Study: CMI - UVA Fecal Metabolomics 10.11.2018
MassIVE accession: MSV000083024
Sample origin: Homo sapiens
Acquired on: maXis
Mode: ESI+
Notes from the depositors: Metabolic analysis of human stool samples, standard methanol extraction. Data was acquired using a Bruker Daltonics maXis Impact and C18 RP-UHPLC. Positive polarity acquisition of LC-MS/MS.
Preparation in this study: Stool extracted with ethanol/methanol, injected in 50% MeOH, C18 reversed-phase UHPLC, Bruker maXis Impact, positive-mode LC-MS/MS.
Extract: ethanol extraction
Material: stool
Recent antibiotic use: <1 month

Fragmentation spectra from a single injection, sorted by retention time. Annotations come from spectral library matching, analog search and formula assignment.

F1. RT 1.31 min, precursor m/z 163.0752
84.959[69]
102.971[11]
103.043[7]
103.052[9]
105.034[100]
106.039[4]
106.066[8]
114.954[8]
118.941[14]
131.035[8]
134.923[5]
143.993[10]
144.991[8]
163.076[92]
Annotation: The ion is C10H11O2+. May be an in-source fragment. Confidence 0.99.
Annotated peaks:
  163.076 precursor
  105.034 C7H5O+ (C3H6O lost)

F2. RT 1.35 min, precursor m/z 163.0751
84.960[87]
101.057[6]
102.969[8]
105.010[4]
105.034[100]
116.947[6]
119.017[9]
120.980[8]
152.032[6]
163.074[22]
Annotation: The ion is C10H11O2+. May be an in-source fragment. Confidence 0.99.
Annotated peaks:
  163.074 precursor
  105.034 C7H5O+ (C3H6O lost)

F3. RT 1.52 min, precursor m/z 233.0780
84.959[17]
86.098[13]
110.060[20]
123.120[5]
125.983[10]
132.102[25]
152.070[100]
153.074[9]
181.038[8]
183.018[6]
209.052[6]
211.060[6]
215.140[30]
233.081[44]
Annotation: Unknown.

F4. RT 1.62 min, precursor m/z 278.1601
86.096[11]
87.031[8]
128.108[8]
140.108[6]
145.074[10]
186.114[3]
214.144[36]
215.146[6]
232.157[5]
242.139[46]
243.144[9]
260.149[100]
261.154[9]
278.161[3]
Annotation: Ion C12H24NO6+, likely [M+H]+ of C12H23NO6; structure open. Confidence 0.98.
Annotated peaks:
  278.161 precursor
  260.149 C12H22NO5+ (H2O lost)
  242.139 C12H20NO4+ (2 H2O lost)
  214.144 C11H20NO3+ (CH2O2 + H2O lost)
  140.108 C8H14NO+
  86.096 C5H12N+

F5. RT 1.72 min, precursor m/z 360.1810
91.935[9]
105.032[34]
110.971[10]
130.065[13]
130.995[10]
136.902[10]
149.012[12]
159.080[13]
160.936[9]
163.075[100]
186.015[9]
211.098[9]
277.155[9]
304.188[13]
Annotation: The ion is C20H26NO5+. Confidence 0.96.
Annotated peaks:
  163.075 C10H11O2+
  159.080 C11H11O+
  130.065 C9H8N+

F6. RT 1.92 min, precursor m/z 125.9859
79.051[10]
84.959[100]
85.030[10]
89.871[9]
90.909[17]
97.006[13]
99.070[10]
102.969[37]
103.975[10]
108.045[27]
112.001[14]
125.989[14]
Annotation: No annotation.

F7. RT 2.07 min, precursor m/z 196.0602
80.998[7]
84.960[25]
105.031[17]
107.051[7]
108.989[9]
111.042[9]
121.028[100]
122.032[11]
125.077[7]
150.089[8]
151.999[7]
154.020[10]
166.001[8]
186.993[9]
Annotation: The ion is C9H10NO4+. Confidence 0.99.
Annotated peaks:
  121.028 C7H5O2+ (C2H5NO2 lost)
  80.998 C4HO2+

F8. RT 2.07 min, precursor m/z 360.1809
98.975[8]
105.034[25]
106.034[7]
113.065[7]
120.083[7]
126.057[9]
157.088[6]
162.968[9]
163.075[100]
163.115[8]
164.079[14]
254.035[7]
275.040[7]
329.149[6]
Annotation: The ion is C20H26NO5+. Confidence 0.96.
Annotated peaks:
  163.075 C10H11O2+
  105.034 C7H5O+

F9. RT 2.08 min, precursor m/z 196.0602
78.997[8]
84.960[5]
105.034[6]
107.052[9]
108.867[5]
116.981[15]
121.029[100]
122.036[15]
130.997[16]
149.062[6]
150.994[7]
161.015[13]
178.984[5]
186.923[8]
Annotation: The ion is C9H10NO4+. Confidence 0.94.
Annotated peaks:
  122.036 C7H6O2+•
  121.029 C7H5O2+ (C2H5NO2 lost)
  105.034 C7H5O+ (C2H5NO3 lost)

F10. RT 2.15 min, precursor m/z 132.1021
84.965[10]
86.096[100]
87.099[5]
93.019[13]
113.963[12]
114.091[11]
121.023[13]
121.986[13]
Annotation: Ion C6H14NO2+, likely [M+H]+ of C6H13NO2; structure open. Class: Carboxylic acids and derivatives. Confidence 0.99.
Structure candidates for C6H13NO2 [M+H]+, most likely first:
  Isoleucine, CCC(C)C(N)C(=O)O, p=35%
  not listed, p=65%
Annotated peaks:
  114.091 C6H12NO+ (H2O lost)
  86.096 C5H12N+ (CH2O2 lost)

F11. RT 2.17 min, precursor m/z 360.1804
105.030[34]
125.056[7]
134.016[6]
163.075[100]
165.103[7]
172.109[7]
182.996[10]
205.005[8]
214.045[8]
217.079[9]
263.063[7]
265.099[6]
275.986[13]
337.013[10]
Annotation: The ion is C20H26NO5+. Confidence 0.91.
Annotated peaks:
  163.075 C10H11O2+

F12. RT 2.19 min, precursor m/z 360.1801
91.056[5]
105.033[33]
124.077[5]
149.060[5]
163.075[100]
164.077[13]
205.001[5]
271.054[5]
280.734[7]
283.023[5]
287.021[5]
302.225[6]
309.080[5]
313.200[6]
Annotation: The ion is C20H26NO5+. Confidence 0.97.
Annotated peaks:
  163.075 C10H11O2+
  149.060 C9H9O2+
  105.033 C7H5O+

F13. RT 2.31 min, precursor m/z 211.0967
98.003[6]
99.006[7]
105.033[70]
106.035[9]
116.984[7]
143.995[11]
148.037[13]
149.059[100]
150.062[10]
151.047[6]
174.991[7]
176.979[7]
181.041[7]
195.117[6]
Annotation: Ion C11H15O4+, likely [M+H]+ of C11H14O4; structure open. Confidence 0.92.
Structure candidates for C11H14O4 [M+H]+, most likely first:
  2-(2-Hydroxyethoxy)ethyl benzoate, O=C(OCCOCCO)c1ccccc1, p=44%
  2-(methoxymethoxy)ethyl benzoate, COCOCCOC(=O)c1ccccc1, p=20%
  not listed, p=36%
Annotated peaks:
  149.059 C9H9O2+ (C2H6O2 lost)
  105.033 C7H5O+

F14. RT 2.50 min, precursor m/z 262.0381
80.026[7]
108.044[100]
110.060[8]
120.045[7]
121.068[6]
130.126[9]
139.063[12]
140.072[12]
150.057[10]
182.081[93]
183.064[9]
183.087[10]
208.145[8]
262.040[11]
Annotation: Ion C9H12NO6S+, likely [M+H]+ of C9H11NO6S; structure open. Confidence 0.91.
Structure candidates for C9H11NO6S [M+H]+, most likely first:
  2-methoxyacetaminophen sulfate, COc1cc(OS(=O)(=O)O)ccc1NC(C)=O, p=38%
  (4-acetamido-2-methoxyphenyl) hydrogen sulfate, COc1cc(NC(C)=O)ccc1OS(=O)(=O)O, p=23%
  not listed, p=39%
Annotated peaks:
  262.040 precursor
  183.064 C9H11O4+ (HNO2S lost)
  182.081 C9H12NO3+ (SO3 lost)
  139.063 C7H9NO2+•
  120.045 C7H6NO+
  110.060 C6H8NO+
  108.044 C6H6NO+

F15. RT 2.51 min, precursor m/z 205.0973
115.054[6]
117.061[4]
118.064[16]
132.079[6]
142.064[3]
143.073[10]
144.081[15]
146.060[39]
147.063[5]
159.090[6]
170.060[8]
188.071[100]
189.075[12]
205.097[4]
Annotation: Neutral formula C11H12N2O2 ([M+H]+); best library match Tryptophan, SMILES NC(Cc1c[nH]c2ccccc12)C(=O)O. Belongs to Organoheterocyclic compounds / Indoles and derivatives.
Annotated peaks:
  205.097 precursor
  188.071 C11H10NO2+ (NH3 lost)
  170.060 C11H8NO+ (H2O + NH3 lost)
  146.060 C9H8NO+ (C2H5NO lost)
  144.081 C10H10N+ (CH3NO2 lost)
  143.073 C10H9N+•
  115.054 C9H7+ (C2H6N2O2 lost)

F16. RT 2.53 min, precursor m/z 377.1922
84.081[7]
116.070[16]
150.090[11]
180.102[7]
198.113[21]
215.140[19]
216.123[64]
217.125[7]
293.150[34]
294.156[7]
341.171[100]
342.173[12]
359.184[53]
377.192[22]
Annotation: Ion C16H29N2O8+, likely [M+H]+ of C16H28N2O8; structure open. Class: Carboxylic acids and derivatives. Confidence 0.96.
Structure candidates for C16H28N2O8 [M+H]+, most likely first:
  CC(C)C(NCC(=O)C(O)C(O)C(O)CO)C(=O)N1CCCC1C(=O)O (in silico), p=14%
  not listed, p=86%
Annotated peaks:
  377.192 precursor
  341.171 C16H25N2O6+ (2 H2O lost)
  216.123 C10H18NO4+
  198.113 C10H16NO3+
  180.102 C10H14NO2+
  116.070 C5H10NO2+
  84.081 C5H10N+

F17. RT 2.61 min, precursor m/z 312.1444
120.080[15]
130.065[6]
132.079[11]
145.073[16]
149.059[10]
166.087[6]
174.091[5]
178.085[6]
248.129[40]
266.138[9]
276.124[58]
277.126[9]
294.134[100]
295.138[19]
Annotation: Ion C15H22NO6+, likely [M+H]+ of C15H21NO6; structure open. Confidence 0.99.
Structure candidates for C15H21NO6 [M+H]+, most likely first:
  CC1OC(O)(CNC(Cc2ccccc2)C(=O)O)C(O)C1O (in silico), p=13%
  not listed, p=87%
Annotated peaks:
  294.134 C15H20NO5+ (H2O lost)
  276.124 C15H18NO4+ (2 H2O lost)
  266.138 C14H20NO4+ (CH2O2 lost)
  248.129 C14H18NO3+ (CH2O2 + H2O lost)
  178.085 C10H12NO2+
  174.091 C11H12NO+
  166.087 C9H12NO2+
  149.059 C9H9O2+
  130.065 C9H8N+
  120.080 C8H10N+

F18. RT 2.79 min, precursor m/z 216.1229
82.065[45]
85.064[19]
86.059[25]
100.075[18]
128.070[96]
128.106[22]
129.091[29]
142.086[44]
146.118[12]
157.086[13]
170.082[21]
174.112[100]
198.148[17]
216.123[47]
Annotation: The ion is C10H18NO4+. Confidence 0.99.
Annotated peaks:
  216.123 precursor
  174.112 C8H16NO3+ (C2H2O lost)
  170.082 C8H12NO3+ (C2H6O lost)
  157.086 C8H13O3+ (C2H5NO lost)
  146.118 C7H16NO2+ (C3H2O2 lost)
  142.086 C7H12NO2+ (C3H6O2 lost)
  129.091 C7H13O2+ (C3H5NO2 lost)
  128.106 C7H14NO+ (C3H4O3 lost)
  128.070 C6H10NO2+ (C4H8O2 lost)
  100.075 C5H10NO+
  86.059 C4H8NO+
  85.064 C5H9O+
  82.065 C5H8N+

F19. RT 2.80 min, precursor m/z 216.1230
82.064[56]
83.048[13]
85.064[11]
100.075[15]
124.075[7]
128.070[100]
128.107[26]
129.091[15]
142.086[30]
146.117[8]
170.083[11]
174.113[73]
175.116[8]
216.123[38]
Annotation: The ion is C10H18NO4+. Confidence 0.99.
Annotated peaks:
  216.123 precursor
  174.113 C8H16NO3+ (C2H2O lost)
  146.117 C7H16NO2+ (C3H2O2 lost)
  142.086 C7H12NO2+ (C3H6O2 lost)
  129.091 C7H13O2+ (C3H5NO2 lost)
  128.107 C7H14NO+ (C3H4O3 lost)
  128.070 C6H10NO2+ (C4H8O2 lost)
  124.075 C7H10NO+ (C3H8O3 lost)
  100.075 C5H10NO+
  85.064 C5H9O+
  82.064 C5H8N+

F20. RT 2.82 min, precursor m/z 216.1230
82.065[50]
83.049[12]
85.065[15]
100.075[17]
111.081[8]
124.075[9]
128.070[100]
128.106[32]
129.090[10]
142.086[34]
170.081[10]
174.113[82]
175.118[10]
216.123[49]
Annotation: The ion is C10H18NO4+. Confidence 0.99.
Annotated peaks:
  216.123 precursor
  174.113 C8H16NO3+ (C2H2O lost)
  170.081 C8H12NO3+ (C2H6O lost)
  142.086 C7H12NO2+ (C3H6O2 lost)
  129.090 C7H13O2+ (C3H5NO2 lost)
  128.106 C7H14NO+ (C3H4O3 lost)
  128.070 C6H10NO2+ (C4H8O2 lost)
  124.075 C7H10NO+ (C3H8O3 lost)
  111.081 C7H11O+
  100.075 C5H10NO+
  85.065 C5H9O+
  83.049 C5H7O+
  82.065 C5H8N+

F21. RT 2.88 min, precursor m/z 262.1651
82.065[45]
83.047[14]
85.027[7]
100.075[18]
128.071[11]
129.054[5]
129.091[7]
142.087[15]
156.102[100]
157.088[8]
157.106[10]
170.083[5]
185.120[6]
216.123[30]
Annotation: Ion C12H24NO5+, likely [M+H]+ of C12H23NO5; structure open. Class: Carboxylic acids and derivatives. Confidence 0.99.
Annotated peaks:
  216.123 C10H18NO4+ (C2H6O lost)
  156.102 C8H14NO2+
  142.087 C7H12NO2+
  129.091 C7H13O2+
  129.054 C6H9O3+
  128.071 C6H10NO2+
  100.075 C5H10NO+
  82.065 C5H8N+

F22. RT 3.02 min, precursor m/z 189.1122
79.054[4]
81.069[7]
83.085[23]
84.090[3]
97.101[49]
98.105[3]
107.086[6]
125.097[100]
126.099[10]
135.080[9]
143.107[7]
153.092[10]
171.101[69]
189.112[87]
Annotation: Putatively Azelaic acid (C9H16O4, [M+H]+): C(CCCCCC(=O)O)CC(=O)O In shorthand, FA 9:1;O2. Class: Lipids and lipid-like molecules > Fatty Acyls.
Annotated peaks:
  189.112 precursor
  171.101 C9H15O3+ (H2O lost)
  153.092 C9H13O2+ (2 H2O lost)
  143.107 C8H15O2+ (CH2O2 lost)
  135.080 C9H11O+ (3 H2O lost)
  125.097 C8H13O+ (CH2O2 + H2O lost)
  107.086 C8H11+ (CH6O4 lost)
  97.101 C7H13+ (C2H4O4 lost)
  83.085 C6H11+

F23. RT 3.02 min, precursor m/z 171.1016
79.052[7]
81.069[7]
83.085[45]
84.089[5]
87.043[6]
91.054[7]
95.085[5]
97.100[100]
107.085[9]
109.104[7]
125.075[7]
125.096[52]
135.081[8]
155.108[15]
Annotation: The ion is C9H15O3+. Confidence 1.00.
Structure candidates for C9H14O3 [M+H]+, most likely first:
  3-butyl-3-methyloxolane-2,5-dione, CCCCC1(C)CC(=O)OC1=O, p=6%
  4-butyloxane-2,6-dione, CCCCC1CC(=O)OC(=O)C1, p=4%
  not listed, p=90%
Annotated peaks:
  135.081 C9H11O+ (2 H2O lost)
  125.096 C8H13O+ (CH2O2 lost)
  107.085 C8H11+ (CH2O2 + H2O lost)
  97.100 C7H13+ (C2H2O3 lost)
  95.085 C7H11+ (C2H4O3 lost)
  91.054 C7H7+ (C2H8O3 lost)
  87.043 C4H7O2+ (C5H8O lost)
  83.085 C6H11+ (C3H4O3 lost)
  81.069 C6H9+ (C3H6O3 lost)

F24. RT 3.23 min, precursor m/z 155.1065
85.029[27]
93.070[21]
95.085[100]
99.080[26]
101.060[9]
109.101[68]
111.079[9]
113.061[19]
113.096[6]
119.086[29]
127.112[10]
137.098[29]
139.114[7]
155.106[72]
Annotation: The ion is C9H15O2+. Confidence 1.00.
Annotated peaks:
  155.106 precursor
  127.112 C8H15O+ (CO lost)
  119.086 C9H11+ (2 H2O lost)
  113.096 C7H13O+ (C2H2O lost)
  109.101 C8H13+ (CH2O2 lost)
  101.060 C5H9O2+ (C4H6 lost)
  99.080 C6H11O+ (C3H4O lost)
  95.085 C7H11+ (C2H4O2 lost)
  93.070 C7H9+ (C2H6O2 lost)
  85.029 C4H5O2+ (C5H10 lost)

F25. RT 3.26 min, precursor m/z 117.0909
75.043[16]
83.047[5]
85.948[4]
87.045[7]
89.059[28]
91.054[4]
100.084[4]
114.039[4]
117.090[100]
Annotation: Ion C6H13O2+, likely [M+H]+ of C6H12O2; structure open. Class: Fatty Acyls. Confidence 0.96.
Structure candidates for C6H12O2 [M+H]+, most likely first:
  hexanoate, CCCCCC(=O)O, p=37%
  4-Methylvaleric acid, CC(C)CCC(=O)O, p=7%
  2-Methylvaleric Acid, CCCC(C)C(=O)O, p=4%
  2,2-dimethylbutyric acid, CCC(C)(C)C(=O)O, p=3%
  2-ethylbutyric acid, CCC(CC)C(=O)O, p=3%
  not listed, p=46%
Annotated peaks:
  117.090 precursor
  89.059 C4H9O2+ (C2H4 lost)
  87.045 C4H7O2+ (C2H6 lost)
  75.043 C3H7O2+ (C3H6 lost)

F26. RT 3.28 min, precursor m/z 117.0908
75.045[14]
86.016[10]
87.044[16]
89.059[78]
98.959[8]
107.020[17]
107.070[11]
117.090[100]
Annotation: Ion C6H13O2+, likely [M+H]+ of C6H12O2; structure open. Confidence 0.93.
Structure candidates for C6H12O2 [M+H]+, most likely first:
  hexanoate, CCCCCC(=O)O, p=5%
  2-Methylvaleric Acid, CCCC(C)C(=O)O, p=3%
  Ethyl isobutyrate, CCOC(=O)C(C)C, p=3%
  not listed, p=89%
Annotated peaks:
  117.090 precursor
  89.059 C4H9O2+ (C2H4 lost)
  87.044 C4H7O2+ (C2H6 lost)

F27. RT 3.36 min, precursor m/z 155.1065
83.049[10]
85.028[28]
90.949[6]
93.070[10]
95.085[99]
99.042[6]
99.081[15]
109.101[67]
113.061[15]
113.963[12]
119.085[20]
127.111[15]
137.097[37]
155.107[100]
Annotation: Ion C9H15O2+, likely [M+H]+ of C9H14O2; structure open. Confidence 0.90.
Structure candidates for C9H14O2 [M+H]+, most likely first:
  5-pent-1-enyloxolan-2-one, CCCC=CC1CCC(=O)O1, p=14%
  5-(3-methylbut-1-enyl)oxolan-2-one, CC(C)C=CC1CCC(=O)O1, p=4%
  not listed, p=82%
Annotated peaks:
  155.107 precursor
  137.097 C9H13O+ (H2O lost)
  127.111 C8H15O+ (CO lost)
  119.085 C9H11+ (2 H2O lost)
  109.101 C8H13+ (CH2O2 lost)
  99.081 C6H11O+ (C3H4O lost)
  95.085 C7H11+ (C2H4O2 lost)
  93.070 C7H9+ (C2H6O2 lost)
  85.028 C4H5O2+ (C5H10 lost)
  83.049 C5H7O+ (C4H8O lost)

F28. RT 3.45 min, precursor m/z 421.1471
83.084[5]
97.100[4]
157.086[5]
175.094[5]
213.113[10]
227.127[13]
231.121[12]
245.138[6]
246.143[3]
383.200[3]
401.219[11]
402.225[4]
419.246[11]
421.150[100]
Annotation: Not annotated.

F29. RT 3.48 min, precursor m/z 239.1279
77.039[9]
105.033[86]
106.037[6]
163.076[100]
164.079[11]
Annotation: Ion C13H19O4+, likely [M+H]+ of C13H18O4; structure open. Class: Benzene and substituted derivatives. Confidence 0.99.
Structure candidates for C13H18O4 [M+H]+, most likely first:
  1-(2-hydroxypropoxy)propan-2-yl benzoate, CC(O)COCC(C)OC(=O)c1ccccc1, p=30%
  3-(3-hydroxypropoxy)propyl benzoate, O=C(OCCCOCCCO)c1ccccc1, p=12%
  2-(2-hydroxypropoxy)propyl benzoate, CC(O)COC(C)COC(=O)c1ccccc1, p=6%
  1-(1-hydroxypropan-2-yloxy)propan-2-yl benzoate, CC(CO)OCC(C)OC(=O)c1ccccc1, p=6%
  2-(1-hydroxypropan-2-yloxy)propyl benzoate, CC(CO)OC(C)COC(=O)c1ccccc1, p=3%
  not listed, p=43%
Annotated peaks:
  163.076 C10H11O2+ (C3H8O2 lost)
  105.033 C7H5O+
  77.039 C6H5+

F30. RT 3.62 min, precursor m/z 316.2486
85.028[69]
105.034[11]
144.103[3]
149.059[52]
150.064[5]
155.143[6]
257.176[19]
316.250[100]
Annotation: [M+H]+ of CAR 10:0, C17H33NO4 (rule-based lipid annotation).
Annotated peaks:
  316.250 precursor
  155.143 C10H19O+
  149.059 C9H9O2+
  105.034 C7H5O+
  85.028 C4H5O2+

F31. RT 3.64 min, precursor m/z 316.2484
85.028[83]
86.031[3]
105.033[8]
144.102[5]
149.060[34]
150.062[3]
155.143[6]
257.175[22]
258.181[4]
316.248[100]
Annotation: CAR 10:0, C17H33NO4, [M+H]+; acylcarnitine by its class-specific fragments.
Annotated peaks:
  316.248 precursor
  257.175 C14H25O4+ (C3H9N lost)
  155.143 C10H19O+
  149.060 C9H9O2+
  144.102 C7H14NO2+
  105.033 C7H5O+
  85.028 C4H5O2+

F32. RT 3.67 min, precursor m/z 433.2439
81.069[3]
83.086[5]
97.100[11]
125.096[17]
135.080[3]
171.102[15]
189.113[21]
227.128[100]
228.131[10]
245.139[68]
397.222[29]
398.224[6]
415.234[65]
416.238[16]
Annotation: Ion formula probably C21H37O9+.
Annotated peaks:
  397.222 C21H33O7+ (2 H2O lost)
  245.139 C12H21O5+
  227.128 C12H19O4+
  189.113 C9H17O4+
  171.102 C9H15O3+
  125.096 C8H13O+
  97.100 C7H13+
  83.086 C6H11+

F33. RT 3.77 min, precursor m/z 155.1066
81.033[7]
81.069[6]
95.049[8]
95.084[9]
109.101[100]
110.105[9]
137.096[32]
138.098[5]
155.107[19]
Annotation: The ion is C9H15O2+. Confidence 1.00.
Annotated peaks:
  155.107 precursor
  137.096 C9H13O+ (H2O lost)
  109.101 C8H13+ (CH2O2 lost)
  95.049 C6H7O+ (C3H8O lost)
  81.069 C6H9+ (C3H6O2 lost)
  81.033 C5H5O+ (C4H10O lost)
